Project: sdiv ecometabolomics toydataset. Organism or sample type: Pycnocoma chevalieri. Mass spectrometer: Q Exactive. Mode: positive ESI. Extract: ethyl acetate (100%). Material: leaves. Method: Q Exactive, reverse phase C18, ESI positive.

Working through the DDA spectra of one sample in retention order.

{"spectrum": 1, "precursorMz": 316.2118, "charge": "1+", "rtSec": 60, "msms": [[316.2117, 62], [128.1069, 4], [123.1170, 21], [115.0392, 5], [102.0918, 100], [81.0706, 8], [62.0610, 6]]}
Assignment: C16H30NO5+; most likely C16H29NO5 as [M+H]+. No structure assigned. Confidence 0.91.
Annotated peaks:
  316.2117 = C16H30NO5+ (precursor)
  128.1069 = C7H14NO+
  123.1170 = C9H15+
  115.0392 = C5H7O3+
  102.0918 = C5H12NO+
  81.0706 = C6H9+
  62.0610 = C2H8NO+
Structure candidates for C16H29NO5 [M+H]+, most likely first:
  COC(=O)CCC(=O)OCCN1C(C)(C)CC(O)CC1(C)C, p=0.11
  CC1(C)CC(OC(=O)CCCC(=O)O)CC(C)(C)N1CCO (in silico), p=0.03
  COC(=O)CCC(=O)OC1CC(C)(C)N(CCO)C(C)(C)C1 (in silico), p=0.03
  other, p=0.83

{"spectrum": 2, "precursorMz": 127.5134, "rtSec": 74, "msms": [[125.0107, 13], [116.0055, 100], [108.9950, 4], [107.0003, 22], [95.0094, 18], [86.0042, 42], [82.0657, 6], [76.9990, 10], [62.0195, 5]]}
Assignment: Unknown.

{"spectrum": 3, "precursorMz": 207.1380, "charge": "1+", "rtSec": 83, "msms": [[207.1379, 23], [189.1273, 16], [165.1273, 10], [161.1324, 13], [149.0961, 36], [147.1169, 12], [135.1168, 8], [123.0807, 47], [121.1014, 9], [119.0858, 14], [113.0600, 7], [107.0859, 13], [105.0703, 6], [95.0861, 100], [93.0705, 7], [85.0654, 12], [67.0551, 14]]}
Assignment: The ion is C13H19O2+. Confidence 1.00.
Annotated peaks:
  207.1379 = C13H19O2+ (precursor)
  189.1273 = C13H17O+ (loss of H2O)
  165.1273 = C11H17O+ (loss of C2H2O)
  161.1324 = C12H17+ (loss of CH2O2)
  149.0961 = C10H13O+ (loss of C3H6O)
  147.1169 = C11H15+ (loss of C2H4O2)
  135.1168 = C10H15+ (loss of C3H4O2)
  123.0807 = C8H11O+ (loss of C5H8O)
  121.1014 = C9H13+ (loss of C4H6O2)
  119.0858 = C9H11+ (loss of C4H8O2)
  113.0600 = C6H9O2+ (loss of C7H10)
  107.0859 = C8H11+
  105.0703 = C8H9+
  95.0861 = C7H11+
  93.0705 = C7H9+
  85.0654 = C5H9O+
  67.0551 = C5H7+
Structure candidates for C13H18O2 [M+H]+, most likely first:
  4-Oxo-b-ionone, CC(=O)C=CC1=C(C)C(=O)CCC1(C)C, p=0.08
  3,5,5-trimethyl-4-[(E)-3-oxobut-1-enyl]cyclohex-2-en-1-one, CC(=O)C=CC1C(C)=CC(=O)CC1(C)C, p=0.05
  other, p=0.87

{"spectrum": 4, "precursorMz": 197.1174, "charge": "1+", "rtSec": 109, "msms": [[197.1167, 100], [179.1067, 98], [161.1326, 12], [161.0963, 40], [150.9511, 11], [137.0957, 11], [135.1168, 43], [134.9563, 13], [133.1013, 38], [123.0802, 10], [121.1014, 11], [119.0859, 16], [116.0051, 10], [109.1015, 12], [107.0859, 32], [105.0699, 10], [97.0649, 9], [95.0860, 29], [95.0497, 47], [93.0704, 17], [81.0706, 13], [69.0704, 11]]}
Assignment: Formula C11H16O3, ion [M+H]+. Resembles Loliolide (CC1(C)CC(O)CC2(C)OC(=O)C=C12) but not peak for peak; possibly an isomer.
Annotated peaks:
  197.1167 = C11H17O3+ (precursor)
  179.1067 = C11H15O2+ (loss of H2O)
  161.0963 = C11H13O+ (loss of 2 H2O)
  137.0957 = C9H13O+ (loss of C2H4O2)
  135.1168 = C10H15+ (loss of CH2O3)
  133.1013 = C10H13+ (loss of CH2O2 + H2O)
  123.0802 = C8H11O+ (loss of C3H6O2)
  119.0859 = C9H11+ (loss of C2H6O3)
  109.1015 = C8H13+ (loss of C3H4O3)
  107.0859 = C8H11+ (loss of C3H6O3)
  105.0699 = C8H9+ (loss of C3H8O3)
  95.0860 = C7H11+
  95.0497 = C6H7O+
  93.0704 = C7H9+
  81.0706 = C6H9+

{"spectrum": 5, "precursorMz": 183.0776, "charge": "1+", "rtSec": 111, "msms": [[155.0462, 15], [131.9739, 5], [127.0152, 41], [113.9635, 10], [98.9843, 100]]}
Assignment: [M+H]+ of C6H15O4P: Triethyl phosphate, CCOP(=O)(OCC)OCC. Confidence 0.97.
Annotated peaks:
  155.0462 = C4H12O4P+ (loss of C2H4)
  127.0152 = C2H8O4P+ (loss of C4H8)
  98.9843 = H4O4P+ (loss of C6H12)
Structure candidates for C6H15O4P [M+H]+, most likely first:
  Triethyl phosphate, CCOP(=O)(OCC)OCC, p=0.97
  other, p=0.03

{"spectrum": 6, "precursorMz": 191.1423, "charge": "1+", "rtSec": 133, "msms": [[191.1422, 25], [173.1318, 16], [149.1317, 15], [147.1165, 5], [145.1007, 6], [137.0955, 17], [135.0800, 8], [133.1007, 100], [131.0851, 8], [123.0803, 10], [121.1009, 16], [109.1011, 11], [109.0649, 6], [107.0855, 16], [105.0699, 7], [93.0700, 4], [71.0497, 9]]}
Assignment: The ion is C13H19O+. Confidence 1.00.
Annotated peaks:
  191.1422 = C13H19O+ (precursor)
  173.1318 = C13H17+ (loss of H2O)
  147.1165 = C11H15+ (loss of C2H4O)
  145.1007 = C11H13+ (loss of C2H6O)
  137.0955 = C9H13O+ (loss of C4H6)
  135.0800 = C9H11O+ (loss of C4H8)
  133.1007 = C10H13+ (loss of C3H6O)
  131.0851 = C10H11+ (loss of C3H8O)
  123.0803 = C8H11O+ (loss of C5H8)
  121.1009 = C9H13+ (loss of C4H6O)
  109.1011 = C8H13+ (loss of C5H6O)
  109.0649 = C7H9O+ (loss of C6H10)
  107.0855 = C8H11+ (loss of C5H8O)
  105.0699 = C8H9+ (loss of C5H10O)
  93.0700 = C7H9+ (loss of C6H10O)
  71.0497 = C4H7O+

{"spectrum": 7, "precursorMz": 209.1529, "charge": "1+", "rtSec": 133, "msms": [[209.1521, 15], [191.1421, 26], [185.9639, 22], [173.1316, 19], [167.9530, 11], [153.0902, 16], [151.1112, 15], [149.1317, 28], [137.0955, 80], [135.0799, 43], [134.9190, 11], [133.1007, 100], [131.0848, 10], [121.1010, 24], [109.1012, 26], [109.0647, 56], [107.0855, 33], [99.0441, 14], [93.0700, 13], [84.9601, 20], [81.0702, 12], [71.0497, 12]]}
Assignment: The ion is C13H21O2+. Confidence 1.00.
Annotated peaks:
  209.1521 = C13H21O2+ (precursor)
  151.1112 = C10H15O+ (loss of C3H6O)
  137.0955 = C9H13O+ (loss of C4H8O)
  135.0799 = C9H11O+ (loss of C4H10O)
  133.1007 = C10H13+ (loss of C3H8O2)
  131.0848 = C10H11+ (loss of C3H10O2)
  121.1010 = C9H13+ (loss of C4H8O2)
  109.1012 = C8H13+
  109.0647 = C7H9O+
  107.0855 = C8H11+
  99.0441 = C5H7O2+
  93.0700 = C7H9+
  81.0702 = C6H9+
  71.0497 = C4H7O+

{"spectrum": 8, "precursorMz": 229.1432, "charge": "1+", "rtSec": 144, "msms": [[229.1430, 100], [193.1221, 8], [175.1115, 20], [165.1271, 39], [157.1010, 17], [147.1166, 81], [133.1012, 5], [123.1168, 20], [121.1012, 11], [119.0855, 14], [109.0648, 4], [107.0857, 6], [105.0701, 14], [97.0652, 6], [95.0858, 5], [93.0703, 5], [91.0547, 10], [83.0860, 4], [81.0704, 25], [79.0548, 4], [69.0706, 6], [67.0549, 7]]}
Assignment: C12H20O4, seen as [M+H]+: FA 12:2;O2.
Annotated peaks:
  229.1430 = C12H21O4+ (precursor)
  193.1221 = C12H17O2+ (loss of 2 H2O)
  175.1115 = C12H15O+ (loss of 3 H2O)
  165.1271 = C11H17O+ (loss of CH2O2 + H2O)
  157.1010 = C12H13+ (loss of H8O4)
  147.1166 = C11H15+ (loss of CH6O4)
  133.1012 = C10H13+ (loss of C2H8O4)
  123.1168 = C9H15+
  121.1012 = C9H13+
  119.0855 = C9H11+
  109.0648 = C7H9O+
  107.0857 = C8H11+
  105.0701 = C8H9+
  97.0652 = C6H9O+
  95.0858 = C7H11+
  93.0703 = C7H9+
  91.0547 = C7H7+
  83.0860 = C6H11+
  81.0704 = C6H9+
  79.0548 = C6H7+
  69.0706 = C5H9+
  67.0549 = C5H7+

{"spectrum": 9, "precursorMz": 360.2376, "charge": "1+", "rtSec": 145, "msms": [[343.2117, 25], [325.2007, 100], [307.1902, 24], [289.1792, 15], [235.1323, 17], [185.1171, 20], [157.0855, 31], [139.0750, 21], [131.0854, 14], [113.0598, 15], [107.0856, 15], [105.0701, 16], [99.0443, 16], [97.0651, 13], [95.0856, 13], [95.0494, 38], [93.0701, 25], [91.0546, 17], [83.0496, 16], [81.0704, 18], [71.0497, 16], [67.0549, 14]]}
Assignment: The ion is C18H34NO6+. Confidence 1.00.
Annotated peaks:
  343.2117 = C18H31O6+ (loss of NH3)
  325.2007 = C18H29O5+ (loss of H2O + NH3)
  307.1902 = C18H27O4+ (loss of 2 H2O + NH3)
  289.1792 = C18H25O3+ (loss of H9NO3)
  185.1171 = C10H17O3+
  157.0855 = C8H13O3+
  139.0750 = C8H11O2+
  131.0854 = C10H11+
  113.0598 = C6H9O2+
  107.0856 = C8H11+
  105.0701 = C8H9+
  99.0443 = C5H7O2+
  97.0651 = C6H9O+
  95.0856 = C7H11+
  95.0494 = C6H7O+
  93.0701 = C7H9+
  91.0546 = C7H7+
  83.0496 = C5H7O+
  81.0704 = C6H9+
  71.0497 = C4H7O+
  67.0549 = C5H7+

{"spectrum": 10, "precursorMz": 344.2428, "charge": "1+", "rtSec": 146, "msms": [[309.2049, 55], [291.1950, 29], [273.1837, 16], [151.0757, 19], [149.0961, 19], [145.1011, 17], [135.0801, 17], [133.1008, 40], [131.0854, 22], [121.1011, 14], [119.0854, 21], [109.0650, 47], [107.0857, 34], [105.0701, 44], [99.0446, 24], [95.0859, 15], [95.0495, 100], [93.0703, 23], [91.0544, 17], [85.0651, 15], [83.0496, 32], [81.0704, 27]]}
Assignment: C18H34NO5+; most likely C18H30O5 as [M+NH4]+. No structure assigned. Confidence 0.98.
Annotated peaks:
  309.2049 = C18H29O4+ (loss of H2O + NH3)
  291.1950 = C18H27O3+ (loss of 2 H2O + NH3)
  151.0757 = C9H11O2+
  149.0961 = C10H13O+
  145.1011 = C11H13+
  135.0801 = C9H11O+
  133.1008 = C10H13+
  131.0854 = C10H11+
  121.1011 = C9H13+
  119.0854 = C9H11+
  109.0650 = C7H9O+
  107.0857 = C8H11+
  105.0701 = C8H9+
  99.0446 = C5H7O2+
  95.0859 = C7H11+
  95.0495 = C6H7O+
  93.0703 = C7H9+
  91.0544 = C7H7+
  85.0651 = C5H9O+
  83.0496 = C5H7O+
  81.0704 = C6H9+

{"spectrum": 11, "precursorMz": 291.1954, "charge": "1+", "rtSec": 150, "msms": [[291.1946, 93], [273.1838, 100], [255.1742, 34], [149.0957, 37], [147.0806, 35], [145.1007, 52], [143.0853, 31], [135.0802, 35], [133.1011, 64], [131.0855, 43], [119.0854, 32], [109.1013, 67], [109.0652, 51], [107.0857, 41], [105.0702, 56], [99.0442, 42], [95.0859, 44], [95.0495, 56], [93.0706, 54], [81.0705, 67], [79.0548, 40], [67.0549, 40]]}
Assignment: The ion is C18H27O3+. Confidence 1.00.
Annotated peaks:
  291.1946 = C18H27O3+ (precursor)
  273.1838 = C18H25O2+ (loss of H2O)
  255.1742 = C18H23O+ (loss of 2 H2O)
  149.0957 = C10H13O+
  147.0806 = C10H11O+
  145.1007 = C11H13+
  143.0853 = C11H11+
  135.0802 = C9H11O+
  133.1011 = C10H13+
  131.0855 = C10H11+
  119.0854 = C9H11+
  109.1013 = C8H13+
  109.0652 = C7H9O+
  107.0857 = C8H11+
  105.0702 = C8H9+
  99.0442 = C5H7O2+
  95.0859 = C7H11+
  95.0495 = C6H7O+
  93.0706 = C7H9+
  81.0705 = C6H9+
  79.0548 = C6H7+
  67.0549 = C5H7+

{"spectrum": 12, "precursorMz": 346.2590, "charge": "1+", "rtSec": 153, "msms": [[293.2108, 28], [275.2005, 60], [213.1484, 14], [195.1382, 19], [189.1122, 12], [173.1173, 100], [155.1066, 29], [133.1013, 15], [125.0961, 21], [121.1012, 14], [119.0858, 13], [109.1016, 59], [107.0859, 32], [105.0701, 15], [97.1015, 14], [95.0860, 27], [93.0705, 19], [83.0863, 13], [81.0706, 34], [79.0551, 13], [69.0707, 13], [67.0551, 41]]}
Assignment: C18H36NO5+; most likely C18H32O5 as [M+NH4]+. No structure assigned. Confidence 0.99.
Annotated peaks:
  293.2108 = C18H29O3+ (loss of 2 H2O + NH3)
  275.2005 = C18H27O2+ (loss of H9NO3)
  213.1484 = C12H21O3+
  189.1122 = C9H17O4+
  173.1173 = C9H17O3+
  155.1066 = C9H15O2+
  133.1013 = C10H13+
  125.0961 = C8H13O+
  121.1012 = C9H13+
  119.0858 = C9H11+
  109.1016 = C8H13+
  107.0859 = C8H11+
  105.0701 = C8H9+
  97.1015 = C7H13+
  95.0860 = C7H11+
  93.0705 = C7H9+
  83.0863 = C6H11+
  81.0706 = C6H9+
  79.0551 = C6H7+
  69.0707 = C5H9+
  67.0551 = C5H7+

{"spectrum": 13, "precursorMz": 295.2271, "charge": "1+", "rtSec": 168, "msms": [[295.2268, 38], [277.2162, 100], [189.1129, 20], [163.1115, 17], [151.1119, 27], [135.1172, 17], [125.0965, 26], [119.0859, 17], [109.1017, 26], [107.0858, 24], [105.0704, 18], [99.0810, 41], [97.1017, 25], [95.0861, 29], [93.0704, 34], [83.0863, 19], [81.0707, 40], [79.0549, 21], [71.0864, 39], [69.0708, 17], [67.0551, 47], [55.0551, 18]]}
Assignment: The ion is C18H31O3+. Confidence 1.00.
Annotated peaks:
  295.2268 = C18H31O3+ (precursor)
  277.2162 = C18H29O2+ (loss of H2O)
  163.1115 = C11H15O+
  151.1119 = C10H15O+
  135.1172 = C10H15+
  125.0965 = C8H13O+
  119.0859 = C9H11+
  109.1017 = C8H13+
  107.0858 = C8H11+
  105.0704 = C8H9+
  99.0810 = C6H11O+
  97.1017 = C7H13+
  95.0861 = C7H11+
  93.0704 = C7H9+
  83.0863 = C6H11+
  81.0707 = C6H9+
  79.0549 = C6H7+
  71.0864 = C5H11+
  69.0708 = C5H9+
  67.0551 = C5H7+
  55.0551 = C4H7+

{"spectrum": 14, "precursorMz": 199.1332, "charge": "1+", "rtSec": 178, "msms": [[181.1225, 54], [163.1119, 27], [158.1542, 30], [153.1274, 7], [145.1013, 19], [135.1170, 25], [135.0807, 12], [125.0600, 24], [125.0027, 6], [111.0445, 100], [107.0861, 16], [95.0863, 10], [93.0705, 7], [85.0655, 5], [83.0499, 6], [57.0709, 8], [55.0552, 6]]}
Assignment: C11H19O3+; most likely C11H18O3 as [M+H]+. No structure assigned. Confidence 0.96.
Annotated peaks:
  181.1225 = C11H17O2+ (loss of H2O)
  163.1119 = C11H15O+ (loss of 2 H2O)
  153.1274 = C10H17O+ (loss of CH2O2)
  145.1013 = C11H13+ (loss of 3 H2O)
  135.1170 = C10H15+ (loss of CH2O2 + H2O)
  135.0807 = C9H11O+ (loss of C2H8O2)
  125.0600 = C7H9O2+ (loss of C4H10O)
  111.0445 = C6H7O2+ (loss of C5H12O)
  107.0861 = C8H11+ (loss of C3H8O3)
  95.0863 = C7H11+
  93.0705 = C7H9+
  85.0655 = C5H9O+
  83.0499 = C5H7O+
  57.0709 = C4H9+
  55.0552 = C4H7+

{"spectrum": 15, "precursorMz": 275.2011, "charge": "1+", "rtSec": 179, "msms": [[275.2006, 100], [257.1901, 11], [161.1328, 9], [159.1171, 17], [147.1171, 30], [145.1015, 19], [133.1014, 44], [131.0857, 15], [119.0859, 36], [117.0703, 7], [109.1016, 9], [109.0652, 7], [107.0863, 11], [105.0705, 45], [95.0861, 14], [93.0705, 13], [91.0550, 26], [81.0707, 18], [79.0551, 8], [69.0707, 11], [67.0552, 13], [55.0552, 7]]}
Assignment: The ion is C18H27O2+. Confidence 1.00.
Annotated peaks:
  275.2006 = C18H27O2+ (precursor)
  257.1901 = C18H25O+ (loss of H2O)
  161.1328 = C12H17+
  159.1171 = C12H15+
  147.1171 = C11H15+
  145.1015 = C11H13+
  133.1014 = C10H13+
  131.0857 = C10H11+
  119.0859 = C9H11+
  117.0703 = C9H9+
  109.1016 = C8H13+
  109.0652 = C7H9O+
  107.0863 = C8H11+
  105.0705 = C8H9+
  95.0861 = C7H11+
  93.0705 = C7H9+
  91.0550 = C7H7+
  81.0707 = C6H9+
  79.0551 = C6H7+
  69.0707 = C5H9+
  67.0552 = C5H7+
  55.0552 = C4H7+

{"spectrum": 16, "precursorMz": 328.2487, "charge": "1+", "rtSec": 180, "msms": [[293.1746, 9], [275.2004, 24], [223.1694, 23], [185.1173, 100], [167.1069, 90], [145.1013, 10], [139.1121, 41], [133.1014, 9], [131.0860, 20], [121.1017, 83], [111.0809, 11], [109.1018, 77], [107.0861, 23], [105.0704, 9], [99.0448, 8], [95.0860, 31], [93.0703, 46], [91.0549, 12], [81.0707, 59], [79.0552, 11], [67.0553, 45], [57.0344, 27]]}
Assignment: C18H34NO4+; most likely C18H30O4 as [M+NH4]+. No structure assigned. Confidence 0.94.
Annotated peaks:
  275.2004 = C18H27O2+ (loss of 2 H2O + NH3)
  223.1694 = C14H23O2+
  185.1173 = C10H17O3+
  167.1069 = C10H15O2+
  145.1013 = C11H13+
  139.1121 = C9H15O+
  133.1014 = C10H13+
  131.0860 = C10H11+
  121.1017 = C9H13+
  111.0809 = C7H11O+
  109.1018 = C8H13+
  107.0861 = C8H11+
  105.0704 = C8H9+
  99.0448 = C5H7O2+
  95.0860 = C7H11+
  93.0703 = C7H9+
  91.0549 = C7H7+
  81.0707 = C6H9+
  79.0552 = C6H7+
  67.0553 = C5H7+
  57.0344 = C3H5O+

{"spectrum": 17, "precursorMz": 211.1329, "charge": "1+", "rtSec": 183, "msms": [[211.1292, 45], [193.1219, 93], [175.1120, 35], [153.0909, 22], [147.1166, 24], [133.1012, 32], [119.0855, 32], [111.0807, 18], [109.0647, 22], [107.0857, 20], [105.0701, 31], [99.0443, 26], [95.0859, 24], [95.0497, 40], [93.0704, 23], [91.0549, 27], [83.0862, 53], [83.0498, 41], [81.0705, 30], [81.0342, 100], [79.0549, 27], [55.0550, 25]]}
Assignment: The ion is C12H19O3+. Confidence 1.00.
Annotated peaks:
  193.1219 = C12H17O2+ (loss of H2O)
  175.1120 = C12H15O+ (loss of 2 H2O)
  153.0909 = C9H13O2+ (loss of C3H6O)
  147.1166 = C11H15+ (loss of CH2O2 + H2O)
  133.1012 = C10H13+ (loss of C2H6O3)
  119.0855 = C9H11+ (loss of C3H8O3)
  111.0807 = C7H11O+
  109.0647 = C7H9O+
  107.0857 = C8H11+
  105.0701 = C8H9+
  99.0443 = C5H7O2+
  95.0859 = C7H11+
  95.0497 = C6H7O+
  93.0704 = C7H9+
  91.0549 = C7H7+
  83.0862 = C6H11+
  83.0498 = C5H7O+
  81.0705 = C6H9+
  81.0342 = C5H5O+
  79.0549 = C6H7+
  55.0550 = C4H7+

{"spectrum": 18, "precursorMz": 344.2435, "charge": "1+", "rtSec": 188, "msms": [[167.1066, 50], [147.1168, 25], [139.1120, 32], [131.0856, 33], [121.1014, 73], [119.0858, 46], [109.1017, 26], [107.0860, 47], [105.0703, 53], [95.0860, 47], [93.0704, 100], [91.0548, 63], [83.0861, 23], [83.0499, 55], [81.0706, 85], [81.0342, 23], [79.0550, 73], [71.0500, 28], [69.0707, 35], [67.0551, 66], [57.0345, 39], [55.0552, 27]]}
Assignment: C18H34NO5+; most likely C18H30O5 as [M+NH4]+. No structure assigned. Confidence 0.97.
Annotated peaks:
  167.1066 = C10H15O2+
  147.1168 = C11H15+
  139.1120 = C9H15O+
  131.0856 = C10H11+
  121.1014 = C9H13+
  119.0858 = C9H11+
  109.1017 = C8H13+
  107.0860 = C8H11+
  105.0703 = C8H9+
  95.0860 = C7H11+
  93.0704 = C7H9+
  91.0548 = C7H7+
  83.0861 = C6H11+
  83.0499 = C5H7O+
  81.0706 = C6H9+
  81.0342 = C5H5O+
  79.0550 = C6H7+
  71.0500 = C4H7O+
  69.0707 = C5H9+
  67.0551 = C5H7+
  57.0345 = C3H5O+
  55.0552 = C4H7+

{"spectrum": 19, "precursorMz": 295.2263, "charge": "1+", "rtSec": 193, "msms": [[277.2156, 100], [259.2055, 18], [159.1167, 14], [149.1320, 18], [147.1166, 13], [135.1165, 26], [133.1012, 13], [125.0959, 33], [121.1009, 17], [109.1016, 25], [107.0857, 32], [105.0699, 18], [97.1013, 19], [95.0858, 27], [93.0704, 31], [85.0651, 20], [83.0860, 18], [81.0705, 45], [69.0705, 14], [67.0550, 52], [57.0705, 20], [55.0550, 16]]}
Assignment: The ion is C18H31O3+. Confidence 1.00.
Annotated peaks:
  277.2156 = C18H29O2+ (loss of H2O)
  259.2055 = C18H27O+ (loss of 2 H2O)
  159.1167 = C12H15+
  149.1320 = C11H17+
  147.1166 = C11H15+
  135.1165 = C10H15+
  133.1012 = C10H13+
  125.0959 = C8H13O+
  121.1009 = C9H13+
  109.1016 = C8H13+
  107.0857 = C8H11+
  105.0699 = C8H9+
  97.1013 = C7H13+
  95.0858 = C7H11+
  93.0704 = C7H9+
  85.0651 = C5H9O+
  83.0860 = C6H11+
  81.0705 = C6H9+
  69.0705 = C5H9+
  67.0550 = C5H7+
  57.0705 = C4H9+
  55.0550 = C4H7+

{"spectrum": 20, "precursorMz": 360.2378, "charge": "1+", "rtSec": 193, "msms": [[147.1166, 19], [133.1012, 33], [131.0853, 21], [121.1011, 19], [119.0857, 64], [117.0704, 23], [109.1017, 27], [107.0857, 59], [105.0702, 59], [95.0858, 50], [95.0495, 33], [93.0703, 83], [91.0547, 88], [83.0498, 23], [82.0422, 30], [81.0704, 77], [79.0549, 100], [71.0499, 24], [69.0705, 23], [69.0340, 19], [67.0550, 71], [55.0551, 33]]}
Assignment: C18H34NO6+; most likely C18H30O6 as [M+NH4]+. No structure assigned. Confidence 0.97.
Annotated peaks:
  147.1166 = C11H15+
  133.1012 = C10H13+
  131.0853 = C10H11+
  121.1011 = C9H13+
  119.0857 = C9H11+
  117.0704 = C9H9+
  109.1017 = C8H13+
  107.0857 = C8H11+
  105.0702 = C8H9+
  95.0858 = C7H11+
  95.0495 = C6H7O+
  93.0703 = C7H9+
  91.0547 = C7H7+
  83.0498 = C5H7O+
  81.0704 = C6H9+
  79.0549 = C6H7+
  71.0499 = C4H7O+
  69.0705 = C5H9+
  69.0340 = C4H5O+
  67.0550 = C5H7+
  55.0551 = C4H7+

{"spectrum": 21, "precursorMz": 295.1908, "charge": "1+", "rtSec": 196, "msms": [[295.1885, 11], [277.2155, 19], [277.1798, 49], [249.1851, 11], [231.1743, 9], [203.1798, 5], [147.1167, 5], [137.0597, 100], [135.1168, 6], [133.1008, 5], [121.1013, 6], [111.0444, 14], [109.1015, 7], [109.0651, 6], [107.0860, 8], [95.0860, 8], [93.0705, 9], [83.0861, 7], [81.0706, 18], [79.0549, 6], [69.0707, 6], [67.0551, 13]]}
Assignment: The ion is C17H27O4+. Confidence 0.99.
Annotated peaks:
  295.1885 = C17H27O4+ (precursor)
  277.1798 = C17H25O3+ (loss of H2O)
  249.1851 = C16H25O2+ (loss of CH2O2)
  231.1743 = C16H23O+ (loss of CH2O2 + H2O)
  203.1798 = C15H23+ (loss of C2H4O4)
  147.1167 = C11H15+
  137.0597 = C8H9O2+
  135.1168 = C10H15+
  133.1008 = C10H13+
  121.1013 = C9H13+
  111.0444 = C6H7O2+
  109.1015 = C8H13+
  109.0651 = C7H9O+
  107.0860 = C8H11+
  95.0860 = C7H11+
  93.0705 = C7H9+
  83.0861 = C6H11+
  81.0706 = C6H9+
  79.0549 = C6H7+
  69.0707 = C5H9+
  67.0551 = C5H7+

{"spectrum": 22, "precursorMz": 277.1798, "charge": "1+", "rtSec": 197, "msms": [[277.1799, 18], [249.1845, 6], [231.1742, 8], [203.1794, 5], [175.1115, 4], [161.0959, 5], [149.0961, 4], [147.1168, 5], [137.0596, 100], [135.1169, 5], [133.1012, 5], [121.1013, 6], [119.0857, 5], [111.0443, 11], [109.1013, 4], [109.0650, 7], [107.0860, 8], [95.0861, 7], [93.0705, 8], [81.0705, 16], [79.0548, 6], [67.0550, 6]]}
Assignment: The ion is C17H25O3+. Confidence 1.00.
Annotated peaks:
  277.1799 = C17H25O3+ (precursor)
  249.1845 = C16H25O2+ (loss of CO)
  231.1742 = C16H23O+ (loss of CH2O2)
  203.1794 = C15H23+ (loss of C2H2O3)
  175.1115 = C12H15O+
  161.0959 = C11H13O+
  149.0961 = C10H13O+
  147.1168 = C11H15+
  137.0596 = C8H9O2+
  135.1169 = C10H15+
  133.1012 = C10H13+
  121.1013 = C9H13+
  119.0857 = C9H11+
  111.0443 = C6H7O2+
  109.1013 = C8H13+
  109.0650 = C7H9O+
  107.0860 = C8H11+
  95.0861 = C7H11+
  93.0705 = C7H9+
  81.0705 = C6H9+
  79.0548 = C6H7+
  67.0550 = C5H7+

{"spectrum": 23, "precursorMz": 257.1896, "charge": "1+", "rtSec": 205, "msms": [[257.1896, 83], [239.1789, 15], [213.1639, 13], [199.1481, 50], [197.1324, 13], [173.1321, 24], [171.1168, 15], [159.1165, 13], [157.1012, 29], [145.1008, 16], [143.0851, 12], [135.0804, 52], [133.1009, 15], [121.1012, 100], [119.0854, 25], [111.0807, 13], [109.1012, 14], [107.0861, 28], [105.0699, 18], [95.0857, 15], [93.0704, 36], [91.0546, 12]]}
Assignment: The ion is C18H25O+. Class: Prenol lipids. Confidence 1.00.
Annotated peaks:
  257.1896 = C18H25O+ (precursor)
  239.1789 = C18H23+ (loss of H2O)
  213.1639 = C16H21+ (loss of C2H4O)
  199.1481 = C15H19+ (loss of C3H6O)
  197.1324 = C15H17+ (loss of C3H8O)
  173.1321 = C13H17+ (loss of C5H8O)
  171.1168 = C13H15+ (loss of C5H10O)
  159.1165 = C12H15+ (loss of C6H10O)
  157.1012 = C12H13+
  145.1008 = C11H13+
  143.0851 = C11H11+
  135.0804 = C9H11O+
  133.1009 = C10H13+
  121.1012 = C9H13+
  119.0854 = C9H11+
  111.0807 = C7H11O+
  109.1012 = C8H13+
  107.0861 = C8H11+
  105.0699 = C8H9+
  95.0857 = C7H11+
  93.0704 = C7H9+
  91.0546 = C7H7+

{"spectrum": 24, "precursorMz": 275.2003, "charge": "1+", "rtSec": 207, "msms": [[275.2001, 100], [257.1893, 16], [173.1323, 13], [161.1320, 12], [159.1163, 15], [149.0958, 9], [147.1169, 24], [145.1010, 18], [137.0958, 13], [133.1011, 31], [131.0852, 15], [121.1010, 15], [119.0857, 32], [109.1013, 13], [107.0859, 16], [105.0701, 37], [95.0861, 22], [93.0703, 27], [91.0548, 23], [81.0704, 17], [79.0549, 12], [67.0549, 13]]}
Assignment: The ion is C18H27O2+. Confidence 1.00.
Annotated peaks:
  275.2001 = C18H27O2+ (precursor)
  257.1893 = C18H25O+ (loss of H2O)
  173.1323 = C13H17+
  161.1320 = C12H17+
  159.1163 = C12H15+
  149.0958 = C10H13O+
  147.1169 = C11H15+
  145.1010 = C11H13+
  137.0958 = C9H13O+
  133.1011 = C10H13+
  131.0852 = C10H11+
  121.1010 = C9H13+
  119.0857 = C9H11+
  109.1013 = C8H13+
  107.0859 = C8H11+
  105.0701 = C8H9+
  95.0861 = C7H11+
  93.0703 = C7H9+
  91.0548 = C7H7+
  81.0704 = C6H9+
  79.0549 = C6H7+
  67.0549 = C5H7+

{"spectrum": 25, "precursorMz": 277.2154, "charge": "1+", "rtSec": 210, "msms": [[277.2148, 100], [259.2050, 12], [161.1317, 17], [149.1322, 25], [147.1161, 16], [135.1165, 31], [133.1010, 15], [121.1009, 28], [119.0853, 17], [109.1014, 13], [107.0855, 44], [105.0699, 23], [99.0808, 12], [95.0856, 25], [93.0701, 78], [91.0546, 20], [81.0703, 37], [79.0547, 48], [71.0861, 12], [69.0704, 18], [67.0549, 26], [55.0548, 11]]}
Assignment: The ion is C18H29O2+. Confidence 1.00.
Annotated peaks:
  277.2148 = C18H29O2+ (precursor)
  259.2050 = C18H27O+ (loss of H2O)
  149.1322 = C11H17+
  135.1165 = C10H15+
  133.1010 = C10H13+
  121.1009 = C9H13+
  119.0853 = C9H11+
  109.1014 = C8H13+
  107.0855 = C8H11+
  105.0699 = C8H9+
  99.0808 = C6H11O+
  95.0856 = C7H11+
  93.0701 = C7H9+
  91.0546 = C7H7+
  81.0703 = C6H9+
  79.0547 = C6H7+
  71.0861 = C5H11+
  69.0704 = C5H9+
  67.0549 = C5H7+
  55.0548 = C4H7+
